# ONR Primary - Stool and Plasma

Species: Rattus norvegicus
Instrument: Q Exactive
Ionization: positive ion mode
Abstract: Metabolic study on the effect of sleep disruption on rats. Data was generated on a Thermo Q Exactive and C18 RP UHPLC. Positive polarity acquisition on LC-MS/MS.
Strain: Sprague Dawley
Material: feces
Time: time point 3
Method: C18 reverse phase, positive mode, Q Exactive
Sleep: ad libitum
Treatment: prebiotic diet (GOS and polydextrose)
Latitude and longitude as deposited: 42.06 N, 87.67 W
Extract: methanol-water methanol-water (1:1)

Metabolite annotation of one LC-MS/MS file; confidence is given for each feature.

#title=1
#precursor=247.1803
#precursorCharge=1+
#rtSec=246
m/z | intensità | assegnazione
55.0551 | 58 | C4H7+
81.0705 | 22 | 
83.0862 | 113 | C6H11+
99.0445 | 88 | 
101.0601 | 35 | 
105.0706 | 34 | 
119.0859 | 47 | C9H11+
121.0652 | 24 | 
121.0887 | 62 | 
122.0967 | 999 | C8H12N+
123.0999 | 35 | 
124.0869 | 35 | 
126.0916 | 154 | C7H12NO+
131.0857 | 21 | 
133.0649 | 49 | C9H9O+
145.0650 | 46 | C10H9O+
159.1167 | 65 | C12H15+
169.1013 | 30 | 
172.0877 | 31 | 
173.0959 | 26 | 
173.1325 | 28 | 
183.1174 | 32 | 
185.0964 | 52 | 
187.1118 | 177 | C13H15O+
201.1275 | 114 | C14H17O+
211.1119 | 33 | 
229.1225 | 190 | 
247.1810 | 392 | C15H23N2O+ precursor
$$$$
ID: The ion is C15H23N2O+. (p = 0.98)

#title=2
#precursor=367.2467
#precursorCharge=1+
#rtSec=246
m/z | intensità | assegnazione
81.0705 | 151 | C6H9+
93.0705 | 114 | C7H9+
95.0860 | 154 | C7H11+
105.0703 | 136 | C8H9+
107.0859 | 131 | C8H11+
119.0858 | 125 | C9H11+
131.0493 | 82 | 
131.0857 | 91 | C10H11+
133.1016 | 116 | C10H13+
145.1012 | 150 | C11H13+
147.1167 | 136 | C11H15+
157.1015 | 97 | C12H13+
159.1167 | 124 | C12H15+
171.1169 | 81 | C13H15+
175.1121 | 176 | C12H15O+
183.1169 | 119 | C14H15+
197.1323 | 88 | C15H17+
201.1634 | 77 | C15H21+
209.1324 | 66 | 
211.1482 | 81 | 
253.1950 | 163 | 
267.2098 | 69 | 
271.2058 | 144 | 
295.2051 | 259 | 
313.2162 | 332 | C21H29O2+
331.1908 | 69 | 
331.2274 | 999 | C21H31O3+
332.2292 | 121 | 
$$$$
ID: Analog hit: Ciprostene | CCCCCC(O)C=CC1C(O)CC2(C)CC(=CCCCC(=O)O)CC12 | [M+H]+ | delta +1.9793 | +O -CH2. Formula C21H34O5, [M+H]+. The scaffold is a hypothesis.

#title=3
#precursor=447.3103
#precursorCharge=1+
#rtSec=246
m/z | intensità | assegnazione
69.0707 | 112 | C5H9+
81.0705 | 225 | C6H9+
93.0705 | 181 | C7H9+
95.0861 | 373 | C7H11+
105.0704 | 196 | C8H9+
107.0859 | 267 | C8H11+
109.1018 | 259 | C8H13+
113.0964 | 238 | C7H13O+
119.0857 | 179 | C9H11+
121.1014 | 222 | C9H13+
131.0860 | 132 | C10H11+
133.1013 | 165 | C10H13+
135.1169 | 125 | C10H15+
140.0682 | 719 | 
145.1015 | 195 | C11H13+
147.1172 | 203 | C11H15+
157.1010 | 117 | C12H13+
159.1170 | 311 | C12H15+
171.1164 | 113 | C13H15+
173.1328 | 132 | C13H17+
253.1952 | 224 | C19H25+
365.2840 | 287 | C26H37O+
383.2940 | 163 | C26H39O2+
393.2802 | 145 | C27H37O2+
411.2899 | 881 | C27H39O3+
412.2944 | 151 | 
429.3012 | 999 | C27H41O4+
430.3048 | 182 | 
$$$$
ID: The ion is C27H43O5+. Class: Steroids and steroid derivatives. (p = 1.00)

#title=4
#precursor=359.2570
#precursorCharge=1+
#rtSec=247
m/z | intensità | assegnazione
81.0706 | 127 | C6H9+
93.0704 | 143 | C7H9+
95.0861 | 168 | C7H11+
107.0859 | 190 | C8H11+
109.1016 | 137 | C8H13+
119.0858 | 254 | C9H11+
121.1017 | 295 | C9H13+
131.0857 | 99 | C10H11+
133.1013 | 248 | C10H13+
135.1170 | 139 | C10H15+
145.1015 | 230 | C11H13+
147.1166 | 312 | C11H15+
149.0963 | 97 | C10H13O+
157.1016 | 118 | C12H13+
159.1168 | 504 | C12H15+
161.1326 | 281 | C12H17+
171.1168 | 122 | C13H15+
173.1326 | 211 | C13H17+
175.1492 | 111 | C13H19+
185.1325 | 169 | C14H17+
199.1481 | 205 | C15H19+
213.1640 | 139 | C16H21+
281.2268 | 178 | C21H29+
305.2274 | 122 | C23H29+
323.2378 | 185 | C23H31O+
341.2474 | 999 | C23H33O2+
342.2504 | 92 | 
359.2563 | 426 | C23H35O3+ precursor
$$$$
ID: The ion is C23H35O3+. Class: Steroids and steroid derivatives. (p = 1.00)

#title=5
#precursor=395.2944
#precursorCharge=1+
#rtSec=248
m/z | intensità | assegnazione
81.0705 | 280 | C6H9+
93.0703 | 176 | C7H9+
95.0861 | 291 | C7H11+
107.0862 | 194 | C8H11+
109.1016 | 228 | C8H13+
119.0855 | 208 | C9H11+
121.1014 | 168 | C9H13+
133.1012 | 114 | C10H13+
135.1169 | 155 | C10H15+
145.1011 | 169 | C11H13+
147.1169 | 127 | C11H15+
157.1014 | 211 | C12H13+
159.1169 | 156 | C12H15+
161.1326 | 138 | C12H17+
169.1015 | 127 | C13H13+
171.1174 | 139 | C13H15+
183.1169 | 123 | C14H15+
185.1334 | 131 | C14H17+
209.1324 | 212 | C16H17+
211.1482 | 249 | C16H19+
225.1626 | 133 | 
251.1789 | 166 | 
252.1868 | 153 | C19H24+•
253.1953 | 300 | C19H25+
359.2727 | 117 | 
377.2431 | 134 | 
377.2846 | 332 | C27H37O+
395.2956 | 999 | C27H39O2+ precursor
$$$$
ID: The ion is C27H39O2+. Class: Steroids and steroid derivatives. (p = 1.00).
Chance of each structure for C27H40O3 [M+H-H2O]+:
- Calcipotriol, C=C1C(=CC=C2CCCC3(C)C2CCC3C(C)C=CC(O)C2CC2)CC(O)CC1O (0.12)
- not listed (0.88)

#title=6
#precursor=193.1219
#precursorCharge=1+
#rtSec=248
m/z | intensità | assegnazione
56.9657 | 35 | 
58.0659 | 98 | 
69.0707 | 29 | 
81.0705 | 56 | C6H9+
83.0498 | 221 | C5H7O+
91.0550 | 43 | C7H7+
93.0704 | 83 | C7H9+
95.0498 | 24 | 
95.0861 | 32 | 
105.0703 | 324 | C8H9+
107.0859 | 96 | C8H11+
109.0655 | 105 | C7H9O+
119.0859 | 141 | C9H11+
123.1169 | 31 | 
131.0857 | 36 | 
133.0647 | 64 | C9H9O+
133.1014 | 113 | C10H13+
135.0441 | 309 | C8H7O2+
147.1169 | 999 | C11H15+
148.1201 | 65 | 
149.0963 | 189 | C10H13O+
157.1014 | 38 | 
165.1275 | 153 | C11H17O+
170.0833 | 51 | 
175.1119 | 137 | C12H15O+
189.0443 | 32 | 
191.0885 | 58 | 
193.1224 | 471 | C12H17O2+ precursor
$$$$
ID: The ion is C12H17O2+. (p = 1.00)

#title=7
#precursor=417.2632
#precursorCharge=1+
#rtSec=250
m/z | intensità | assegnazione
81.0705 | 231 | C6H9+
85.0655 | 272 | 
93.0704 | 215 | C7H9+
95.0861 | 290 | C7H11+
101.0602 | 214 | 
105.0703 | 229 | C8H9+
107.0860 | 539 | C8H11+
109.1015 | 212 | C8H13+
119.0858 | 273 | C9H11+
121.1014 | 224 | C9H13+
123.0807 | 224 | C8H11O+
133.1013 | 199 | C10H13+
135.0806 | 212 | C9H11O+
145.1013 | 240 | C11H13+
157.1012 | 271 | C12H13+
159.1167 | 211 | C12H15+
171.1167 | 250 | C13H15+
175.1119 | 173 | C12H15O+
185.1321 | 268 | C14H17+
197.1325 | 229 | C15H17+
211.1483 | 179 | C16H19+
213.1633 | 193 | 
339.2319 | 229 | 
353.2479 | 406 | C24H33O2+
363.2317 | 443 | C25H31O2+
381.2423 | 947 | C25H33O3+
399.2528 | 999 | C25H35O4+
417.2672 | 816 | C25H37O5+ precursor
$$$$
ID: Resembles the [M+H-H2O]+ spectrum of Gitoxigenin (CC12CCC(O)CC1CCC1C2CCC2(C)C(C3=CC(=O)OC3)C(O)CC12O, m/z 373.2373); the precursor differs by +C2H4O. That gives C25H37O5+. The formula is firmer than the structure.

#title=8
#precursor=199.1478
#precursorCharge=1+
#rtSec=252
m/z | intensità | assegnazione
50.9767 | 48 | 
74.0973 | 58 | 
96.0394 | 66 | 
121.0118 | 66 | 
143.0856 | 151 | C11H11+
157.1015 | 317 | C12H13+
171.1167 | 111 | C13H15+
176.9814 | 69 | 
199.1484 | 999 | C15H19+ precursor
$$$$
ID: The ion is C15H19+. (p = 1.00)
